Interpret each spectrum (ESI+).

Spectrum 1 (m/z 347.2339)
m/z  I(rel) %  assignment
113.0600  100  C6H9O2+
347.2334  52  C20H31N2O3+ (precursor)
218.0819  10  C12H12NO3+
221.0925  6  C11H13N2O3+
192.0662  6  C10H10NO3+
123.0808  5  C8H11O+
330.2078  4  C20H28NO3+ (loss of NH3)
175.0871  4
208.8635  3
91.0543  3
206.0488  3
149.0715  3
209.0914  3
135.1171  3
Which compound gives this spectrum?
The ion is C20H31N2O3+. Estimated probability 0.97. Eluted at 4.3 min.

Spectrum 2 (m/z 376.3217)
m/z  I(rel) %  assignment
376.3214  100  C24H42NO2+ (precursor)
359.2948  57  C24H39O2+ (loss of NH3)
149.1328  47  C11H17+
95.0856  37  C7H11+
135.1172  36  C10H15+
81.0701  33  C6H9+
163.1483  32  C12H19+
109.1014  29  C8H13+
121.1015  26  C9H13+
195.1387  19  C12H19O2+
360.2985  15
177.1642  15  C13H21+
107.0857  14  C8H11+
249.1851  13  C16H25O2+
Annotation?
The ion is C24H42NO2+. Class: Steroids and steroid derivatives. Estimated probability 1.00. Eluted at 4.2 min.

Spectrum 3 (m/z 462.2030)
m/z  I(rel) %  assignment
130.0656  100  C9H8N+
333.1447  39  C17H21N2O5+
273.1236  21  C15H17N2O3+
334.1483  8
131.0690  8
274.1272  5
255.1134  4  C15H15N2O2+
315.1338  4  C17H19N2O4+
345.1447  4
Annotation?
The ion is C26H28N3O5+. Estimated probability 0.99. Eluted at 4.0 min.

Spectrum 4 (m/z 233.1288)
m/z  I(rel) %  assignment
233.1287  100  C13H17N2O2+ (precursor)
191.1185  18  C11H15N2O+ (loss of C2H2O)
192.1024  5  C11H14NO2+ (loss of C2H3N)
174.0919  4  C11H12NO+ (loss of C2H5NO)
150.0915  3  C9H12NO+ (loss of C4H5NO)
163.0867  3  C9H11N2O+ (loss of C4H6O)
190.1104  3  C11H14N2O+•
164.1074  2  C10H14NO+ (loss of C3H3NO)
192.1217  2
217.1071  2
162.0787  2  C9H10N2O+•
97.0650  2  C6H9O+
215.1177  2  C13H15N2O+ (loss of H2O)
131.0859  1  C10H11+
Annotation?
C13H17N2O2+; most likely C13H16N2O2 as [M+H]+. No structure assigned. Estimated probability 0.93. Eluted at 4.4 min.

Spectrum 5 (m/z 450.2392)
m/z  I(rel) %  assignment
160.0759  100  C10H10NO+
325.1551  78  C19H21N2O3+
166.0866  41  C9H12NO2+
326.1584  16
180.1024  16  C10H14NO2+
161.0793  10
291.1706  8  C16H23N2O3+
303.1710  5  C17H23N2O3+
167.0900  3
132.0813  3
What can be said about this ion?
Level 4: C26H31N3O4 | [M+H]+. Eluted at 4.2 min.

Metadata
Sample origin: Homo sapiens
Mass spectrometer: Q Exactive
Preparation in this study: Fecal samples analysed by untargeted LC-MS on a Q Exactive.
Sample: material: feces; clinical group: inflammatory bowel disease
Title: IBD Stool Samples Metabolomics
Keywords: metabolomics, LCMS, Untargeted Metabolomics, Stool
